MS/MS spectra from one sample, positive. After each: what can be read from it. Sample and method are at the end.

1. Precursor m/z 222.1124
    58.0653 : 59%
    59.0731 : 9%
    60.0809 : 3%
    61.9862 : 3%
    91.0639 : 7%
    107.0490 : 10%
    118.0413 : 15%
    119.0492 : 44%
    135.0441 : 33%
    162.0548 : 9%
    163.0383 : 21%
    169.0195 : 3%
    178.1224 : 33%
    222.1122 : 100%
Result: Composition C12H16NO3+; not identified further. It comes off at 4.7 min.
Fragment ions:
- m/z 58.0653 C3H8N+
- m/z 60.0809 C3H10N+
- m/z 107.0490 C7H7O+
- m/z 118.0413 C8H6O+•
- m/z 119.0492 C8H7O+
- m/z 135.0441 C8H7O2+ (loss of C4H9NO)
- m/z 162.0548 C9H8NO2+ (loss of C3H8O)
- m/z 163.0383 C9H7O3+ (loss of C3H9N)
- m/z 178.1224 C11H16NO+ (loss of CO2)
- m/z 222.1122 precursor

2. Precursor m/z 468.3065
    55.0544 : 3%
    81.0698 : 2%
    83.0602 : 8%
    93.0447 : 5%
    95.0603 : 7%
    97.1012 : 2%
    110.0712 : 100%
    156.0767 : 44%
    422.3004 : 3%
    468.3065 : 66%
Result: Composition C24H42N3O6+; not identified further. Likely class: Carboxylic acids and derivatives. It comes off at 4.7 min.
Fragment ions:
- m/z 83.0602 C4H7N2+
- m/z 93.0447 C5H5N2+
- m/z 95.0603 C5H7N2+
- m/z 110.0712 C5H8N3+
- m/z 156.0767 C6H10N3O2+
- m/z 468.3065 precursor

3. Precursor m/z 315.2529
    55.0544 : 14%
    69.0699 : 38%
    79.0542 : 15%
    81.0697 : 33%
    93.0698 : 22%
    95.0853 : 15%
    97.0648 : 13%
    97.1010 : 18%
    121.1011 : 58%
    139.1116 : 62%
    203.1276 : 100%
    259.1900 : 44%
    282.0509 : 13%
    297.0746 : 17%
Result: Neutral formula C18H34O4 ([M+H]+); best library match Dibutyl sebacate, SMILES C(CCCCCCC(=O)OCCCC)CC(=O)OCCCC. Compound class: Lipids and lipid-like molecules / Fatty Acyls. It comes off at 4.7 min.
Fragment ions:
- m/z 55.0544 C4H7+
- m/z 69.0699 C5H9+
- m/z 79.0542 C6H7+
- m/z 81.0697 C6H9+
- m/z 93.0698 C7H9+
- m/z 95.0853 C7H11+
- m/z 97.0648 C6H9O+
- m/z 97.1010 C7H13+
- m/z 121.1011 C9H13+
- m/z 139.1116 C9H15O+
- m/z 203.1276 C10H19O4+
- m/z 259.1900 C14H27O4+ (loss of C4H8)

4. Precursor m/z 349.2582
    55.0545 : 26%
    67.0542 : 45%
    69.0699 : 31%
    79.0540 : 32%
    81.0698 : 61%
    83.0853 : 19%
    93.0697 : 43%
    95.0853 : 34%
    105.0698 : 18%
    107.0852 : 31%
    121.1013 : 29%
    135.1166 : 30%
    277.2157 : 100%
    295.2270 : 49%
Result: Likely formula C18H36O6 ([M+H]+, ion C18H37O6+). Likely class: Fatty Acyls. It comes off at 4.7 min.
Fragment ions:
- m/z 55.0545 C4H7+
- m/z 67.0542 C5H7+
- m/z 69.0699 C5H9+
- m/z 79.0540 C6H7+
- m/z 81.0698 C6H9+
- m/z 83.0853 C6H11+
- m/z 93.0697 C7H9+
- m/z 95.0853 C7H11+
- m/z 105.0698 C8H9+
- m/z 107.0852 C8H11+
- m/z 121.1013 C9H13+
- m/z 135.1166 C10H15+
- m/z 277.2157 C18H29O2+ (loss of H8O4)
- m/z 295.2270 C18H31O3+ (loss of 3 H2O)
Possible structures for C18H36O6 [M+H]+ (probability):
- 9,10,12,13-Tetrahydroxyoctadecanoic acid, CCCCCC(O)C(O)CC(O)C(O)CCCCCCCC(=O)O 19%
- O=C(O)CCCCCCCC(O)CCC(O)C(O)CCCCCO (in silico) 5%
- none of these 76%

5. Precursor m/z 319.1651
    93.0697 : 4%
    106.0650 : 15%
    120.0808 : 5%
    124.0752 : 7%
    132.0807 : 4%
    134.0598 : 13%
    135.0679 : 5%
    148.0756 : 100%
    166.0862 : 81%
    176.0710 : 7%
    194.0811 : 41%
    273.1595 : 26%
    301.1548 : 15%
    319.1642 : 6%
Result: Likely formula C17H22N2O4 ([M+H]+, ion C17H23N2O4+). It comes off at 4.7 min.
Fragment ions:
- m/z 106.0650 C7H8N+
- m/z 120.0808 C8H10N+
- m/z 124.0752 C7H10NO+
- m/z 132.0807 C9H10N+
- m/z 134.0598 C8H8NO+
- m/z 148.0756 C9H10NO+
- m/z 166.0862 C9H12NO2+
- m/z 176.0710 C10H10NO2+
- m/z 194.0811 C10H12NO3+
- m/z 273.1595 C16H21N2O2+ (loss of CH2O2)
- m/z 301.1548 C17H21N2O3+ (loss of H2O)
- m/z 319.1642 precursor

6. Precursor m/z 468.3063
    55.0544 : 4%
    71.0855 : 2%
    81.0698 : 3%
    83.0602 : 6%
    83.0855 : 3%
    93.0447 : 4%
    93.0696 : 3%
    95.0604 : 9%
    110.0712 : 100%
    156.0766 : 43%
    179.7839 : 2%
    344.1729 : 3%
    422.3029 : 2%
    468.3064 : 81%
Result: Likely formula C24H41N3O6 ([M+H]+, ion C24H42N3O6+). Likely class: Carboxylic acids and derivatives. It comes off at 4.7 min.
Fragment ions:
- m/z 55.0544 C4H7+
- m/z 83.0602 C4H7N2+
- m/z 95.0604 C5H7N2+
- m/z 110.0712 C5H8N3+
- m/z 156.0766 C6H10N3O2+
- m/z 468.3064 precursor

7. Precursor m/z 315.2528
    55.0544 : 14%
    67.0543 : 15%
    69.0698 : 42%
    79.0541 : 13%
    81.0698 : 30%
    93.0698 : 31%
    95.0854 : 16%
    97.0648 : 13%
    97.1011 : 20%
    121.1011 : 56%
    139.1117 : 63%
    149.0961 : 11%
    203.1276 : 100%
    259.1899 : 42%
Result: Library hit: Dibutyl sebacate; C18H34O4; [M+H]+; CCCCOC(=O)CCCCCCCCC(=O)OCCCC. Belongs to Fatty Acyls. It comes off at 4.7 min.
Fragment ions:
- m/z 55.0544 C4H7+
- m/z 67.0543 C5H7+
- m/z 69.0698 C5H9+
- m/z 79.0541 C6H7+
- m/z 81.0698 C6H9+
- m/z 93.0698 C7H9+
- m/z 95.0854 C7H11+
- m/z 97.0648 C6H9O+
- m/z 97.1011 C7H13+
- m/z 121.1011 C9H13+
- m/z 139.1117 C9H15O+
- m/z 149.0961 C10H13O+
- m/z 203.1276 C10H19O4+
- m/z 259.1899 C14H27O4+ (loss of C4H8)

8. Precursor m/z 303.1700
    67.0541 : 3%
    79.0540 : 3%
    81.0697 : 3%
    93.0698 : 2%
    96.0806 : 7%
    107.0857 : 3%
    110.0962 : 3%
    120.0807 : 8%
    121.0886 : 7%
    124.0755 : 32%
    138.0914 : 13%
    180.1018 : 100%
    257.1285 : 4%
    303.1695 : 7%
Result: Composition C17H23N2O3+; not identified further. It comes off at 4.7 min.
Fragment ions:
- m/z 96.0806 C6H10N+
- m/z 120.0807 C8H10N+
- m/z 124.0755 C7H10NO+
- m/z 138.0914 C8H12NO+
- m/z 180.1018 C10H14NO2+
- m/z 257.1285 C15H17N2O2+ (loss of C2H6O)
- m/z 303.1695 precursor

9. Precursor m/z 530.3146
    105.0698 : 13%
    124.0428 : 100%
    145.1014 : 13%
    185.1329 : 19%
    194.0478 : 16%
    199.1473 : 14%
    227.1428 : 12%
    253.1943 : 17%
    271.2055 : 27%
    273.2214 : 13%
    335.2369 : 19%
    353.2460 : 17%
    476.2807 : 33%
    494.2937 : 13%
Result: Likely formula C27H47NO7S ([M+H]+, ion C27H48NO7S+). Likely class: Steroids and steroid derivatives. It comes off at 4.8 min.
Fragment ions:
- m/z 105.0698 C8H9+
- m/z 124.0428 C3H10NO2S+
- m/z 145.1014 C11H13+
- m/z 185.1329 C14H17+
- m/z 194.0478 C6H12NO4S+
- m/z 199.1473 C15H19+
- m/z 227.1428 C16H19O+
- m/z 253.1943 C19H25+
- m/z 271.2055 C19H27O+
- m/z 273.2214 C19H29O+
- m/z 335.2369 C24H31O+
- m/z 353.2460 C24H33O2+
- m/z 494.2937 C27H44NO5S+ (loss of 2 H2O)

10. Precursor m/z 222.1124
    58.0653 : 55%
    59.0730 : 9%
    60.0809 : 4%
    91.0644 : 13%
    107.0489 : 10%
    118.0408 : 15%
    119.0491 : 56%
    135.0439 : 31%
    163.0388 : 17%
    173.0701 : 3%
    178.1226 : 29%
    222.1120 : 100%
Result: Composition C12H16NO3+; not identified further. It comes off at 4.8 min.
Fragment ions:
- m/z 58.0653 C3H8N+
- m/z 60.0809 C3H10N+
- m/z 107.0489 C7H7O+
- m/z 118.0408 C8H6O+•
- m/z 119.0491 C8H7O+
- m/z 135.0439 C8H7O2+ (loss of C4H9NO)
- m/z 163.0388 C9H7O3+ (loss of C3H9N)
- m/z 178.1226 C11H16NO+ (loss of CO2)
- m/z 222.1120 precursor

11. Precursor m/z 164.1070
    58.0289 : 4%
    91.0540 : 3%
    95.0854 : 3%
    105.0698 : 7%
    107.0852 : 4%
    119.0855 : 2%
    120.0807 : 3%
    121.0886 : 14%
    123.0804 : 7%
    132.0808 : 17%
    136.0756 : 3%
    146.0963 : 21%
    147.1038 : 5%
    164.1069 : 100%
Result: Composition C10H14NO+; not identified further. Likely class: Benzene and substituted derivatives. It comes off at 4.8 min.
Fragment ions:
- m/z 58.0289 C2H4NO+
- m/z 91.0540 C7H7+ (loss of C3H7NO)
- m/z 95.0854 C7H11+ (loss of C3H3NO)
- m/z 105.0698 C8H9+ (loss of C2H5NO)
- m/z 107.0852 C8H11+ (loss of C2H3NO)
- m/z 119.0855 C9H11+ (loss of CH3NO)
- m/z 120.0807 C8H10N+ (loss of C2H4O)
- m/z 121.0886 C8H11N+•
- m/z 123.0804 C8H11O+ (loss of C2H3N)
- m/z 132.0808 C9H10N+ (loss of CH4O)
- m/z 136.0756 C8H10NO+ (loss of C2H4)
- m/z 146.0963 C10H12N+ (loss of H2O)
- m/z 147.1038 C10H13N+•
- m/z 164.1069 precursor

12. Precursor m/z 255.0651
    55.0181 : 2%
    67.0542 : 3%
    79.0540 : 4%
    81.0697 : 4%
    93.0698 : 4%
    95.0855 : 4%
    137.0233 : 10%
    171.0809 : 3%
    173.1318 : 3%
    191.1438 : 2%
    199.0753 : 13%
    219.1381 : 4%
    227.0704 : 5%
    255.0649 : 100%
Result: Formula C15H10O4 ([M+H]+), rings plus double bonds: 11. No structure assigned. It comes off at 4.8 min.
Fragment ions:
- m/z 55.0181 C3H3O+
- m/z 137.0233 C7H5O3+
- m/z 171.0809 C12H11O+ (loss of C3O3)
- m/z 199.0753 C13H11O2+ (loss of C2O2)
- m/z 227.0704 C14H11O3+ (loss of CO)
- m/z 255.0649 precursor

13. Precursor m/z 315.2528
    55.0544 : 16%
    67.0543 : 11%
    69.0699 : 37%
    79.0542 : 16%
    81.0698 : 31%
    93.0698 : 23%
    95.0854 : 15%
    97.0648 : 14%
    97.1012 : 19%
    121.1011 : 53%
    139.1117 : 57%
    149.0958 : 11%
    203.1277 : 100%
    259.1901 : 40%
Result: Dibutyl sebacate, C18H34O4, [M+H]+, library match (level 2). SMILES C(CCCCCCCC(=O)OCCCC)C(=O)OCCCC. Compound class: Lipids and lipid-like molecules > Fatty Acyls. It comes off at 4.8 min.
Fragment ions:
- m/z 55.0544 C4H7+
- m/z 67.0543 C5H7+
- m/z 69.0699 C5H9+
- m/z 79.0542 C6H7+
- m/z 81.0698 C6H9+
- m/z 93.0698 C7H9+
- m/z 95.0854 C7H11+
- m/z 97.0648 C6H9O+
- m/z 97.1012 C7H13+
- m/z 121.1011 C9H13+
- m/z 139.1117 C9H15O+
- m/z 149.0958 C10H13O+
- m/z 203.1277 C10H19O4+
- m/z 259.1901 C14H27O4+ (loss of C4H8)

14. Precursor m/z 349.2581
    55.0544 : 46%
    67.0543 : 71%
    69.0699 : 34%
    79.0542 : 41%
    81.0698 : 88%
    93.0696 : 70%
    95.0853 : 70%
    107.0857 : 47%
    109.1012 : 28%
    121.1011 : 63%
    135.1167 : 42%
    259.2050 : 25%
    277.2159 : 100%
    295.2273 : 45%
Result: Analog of FA 18:1;O2; mass difference +34.0055, +H2O2. Ion C18H37O6+, neutral C18H36O6. Treat the relationship as a lead only. It comes off at 4.8 min.
Fragment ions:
- m/z 55.0544 C4H7+
- m/z 67.0543 C5H7+
- m/z 69.0699 C5H9+
- m/z 79.0542 C6H7+
- m/z 81.0698 C6H9+
- m/z 93.0696 C7H9+
- m/z 95.0853 C7H11+
- m/z 107.0857 C8H11+
- m/z 109.1012 C8H13+
- m/z 121.1011 C9H13+
- m/z 135.1167 C10H15+
- m/z 295.2273 C18H31O3+ (loss of 3 H2O)

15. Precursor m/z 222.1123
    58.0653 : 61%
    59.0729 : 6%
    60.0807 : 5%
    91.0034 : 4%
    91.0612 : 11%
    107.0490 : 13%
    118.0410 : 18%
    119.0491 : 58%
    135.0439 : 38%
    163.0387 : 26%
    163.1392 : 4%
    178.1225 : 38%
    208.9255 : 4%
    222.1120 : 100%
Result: Composition C12H16NO3+; not identified further. It comes off at 4.8 min.
Fragment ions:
- m/z 58.0653 C3H8N+
- m/z 60.0807 C3H10N+
- m/z 107.0490 C7H7O+
- m/z 118.0410 C8H6O+•
- m/z 119.0491 C8H7O+
- m/z 135.0439 C8H7O2+ (loss of C4H9NO)
- m/z 163.0387 C9H7O3+ (loss of C3H9N)
- m/z 178.1225 C11H16NO+ (loss of CO2)
- m/z 222.1120 precursor

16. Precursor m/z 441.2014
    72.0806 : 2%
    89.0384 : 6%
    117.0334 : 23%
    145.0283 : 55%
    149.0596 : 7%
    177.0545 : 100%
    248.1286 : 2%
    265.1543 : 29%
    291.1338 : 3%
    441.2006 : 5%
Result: Level 3: C24H28N2O6 | [M+H]+ | Diferuloyl putrescine or isomer | COc1cc(C=CC(=O)NCCCCNC(=O)C=Cc2ccc(O)c(OC)c2)ccc1O. Compound class: Benzenoids > Phenols. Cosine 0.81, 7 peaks. It comes off at 4.9 min.
Fragment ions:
- m/z 117.0334 C8H5O+
- m/z 145.0283 C9H5O2+
- m/z 149.0596 C9H9O2+
- m/z 177.0545 C10H9O3+
- m/z 248.1286 C14H18NO3+
- m/z 265.1543 C14H21N2O3+
- m/z 291.1338 C15H19N2O4+
- m/z 441.2006 precursor

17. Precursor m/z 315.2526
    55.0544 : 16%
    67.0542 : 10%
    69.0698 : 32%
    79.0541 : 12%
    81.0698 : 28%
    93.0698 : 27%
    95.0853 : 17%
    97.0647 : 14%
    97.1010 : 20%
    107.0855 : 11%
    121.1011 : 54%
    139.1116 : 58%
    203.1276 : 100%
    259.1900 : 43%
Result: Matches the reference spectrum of Dibutyl sebacate. Formula C18H34O4, ion [M+H]+, structure CCCCOC(=O)CCCCCCCCC(=O)OCCCC. Regioisomers cannot be ruled out by MS2. Class: Lipids and lipid-like molecules > Fatty Acyls. It comes off at 4.9 min.
Fragment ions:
- m/z 55.0544 C4H7+
- m/z 67.0542 C5H7+
- m/z 69.0698 C5H9+
- m/z 79.0541 C6H7+
- m/z 81.0698 C6H9+
- m/z 93.0698 C7H9+
- m/z 95.0853 C7H11+
- m/z 97.0647 C6H9O+
- m/z 97.1010 C7H13+
- m/z 107.0855 C8H11+
- m/z 121.1011 C9H13+
- m/z 139.1116 C9H15O+
- m/z 203.1276 C10H19O4+
- m/z 259.1900 C14H27O4+ (loss of C4H8)

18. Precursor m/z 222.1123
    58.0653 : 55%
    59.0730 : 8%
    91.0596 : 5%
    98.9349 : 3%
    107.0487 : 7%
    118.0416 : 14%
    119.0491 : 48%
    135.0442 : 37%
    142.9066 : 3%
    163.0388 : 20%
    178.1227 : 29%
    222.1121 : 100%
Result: Composition C12H16NO3+; not identified further. It comes off at 4.9 min.
Fragment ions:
- m/z 58.0653 C3H8N+
- m/z 107.0487 C7H7O+
- m/z 118.0416 C8H6O+•
- m/z 119.0491 C8H7O+
- m/z 135.0442 C8H7O2+ (loss of C4H9NO)
- m/z 163.0388 C9H7O3+ (loss of C3H9N)
- m/z 178.1227 C11H16NO+ (loss of CO2)
- m/z 222.1121 precursor

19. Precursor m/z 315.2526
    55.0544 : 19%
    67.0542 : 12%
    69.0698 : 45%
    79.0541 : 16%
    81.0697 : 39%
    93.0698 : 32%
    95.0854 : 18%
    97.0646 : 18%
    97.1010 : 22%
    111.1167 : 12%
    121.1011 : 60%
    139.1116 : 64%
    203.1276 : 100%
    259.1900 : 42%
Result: [M+H]+, C18H34O4, C(CCCCC(=O)OCCCC)CCCC(=O)OCCCC, Dibutyl sebacate [level 2] Regioisomers cannot be ruled out by MS2. (Lipids and lipid-like molecules / Fatty Acyls). It comes off at 4.9 min.
Fragment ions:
- m/z 55.0544 C4H7+
- m/z 67.0542 C5H7+
- m/z 69.0698 C5H9+
- m/z 79.0541 C6H7+
- m/z 81.0697 C6H9+
- m/z 93.0698 C7H9+
- m/z 95.0854 C7H11+
- m/z 97.0646 C6H9O+
- m/z 97.1010 C7H13+
- m/z 111.1167 C8H15+
- m/z 121.1011 C9H13+
- m/z 139.1116 C9H15O+
- m/z 203.1276 C10H19O4+
- m/z 259.1900 C14H27O4+ (loss of C4H8)

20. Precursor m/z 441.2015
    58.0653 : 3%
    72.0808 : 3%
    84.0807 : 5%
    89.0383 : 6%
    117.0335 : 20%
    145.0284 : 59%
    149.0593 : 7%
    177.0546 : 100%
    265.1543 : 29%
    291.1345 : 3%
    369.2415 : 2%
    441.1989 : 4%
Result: Formula C24H28N2O6, ion [M+H]+. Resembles Diferuloyl putrescine (COc1cc(C=CC(=O)NCCCCNC(=O)C=Cc2ccc(O)c(OC)c2)ccc1O) but not peak for peak; possibly an isomer. Compound class: Benzenoids / Phenols. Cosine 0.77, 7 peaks. It comes off at 4.9 min.
Fragment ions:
- m/z 117.0335 C8H5O+
- m/z 145.0284 C9H5O2+
- m/z 149.0593 C9H9O2+
- m/z 177.0546 C10H9O3+
- m/z 265.1543 C14H21N2O3+
- m/z 291.1345 C15H19N2O4+
- m/z 441.1989 precursor

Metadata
Species: Mus musculus
Mass spectrometer: Q Exactive
Study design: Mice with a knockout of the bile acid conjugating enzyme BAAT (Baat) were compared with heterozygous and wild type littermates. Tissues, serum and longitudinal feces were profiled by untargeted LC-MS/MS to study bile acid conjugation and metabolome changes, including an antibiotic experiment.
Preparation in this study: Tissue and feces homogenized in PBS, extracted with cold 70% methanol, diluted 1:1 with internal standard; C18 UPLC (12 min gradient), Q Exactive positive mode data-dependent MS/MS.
Extract: 70% methanol
Genotype: Baat knockout
Material: feces
Study: BAAT knockout mouse metabolome
Repository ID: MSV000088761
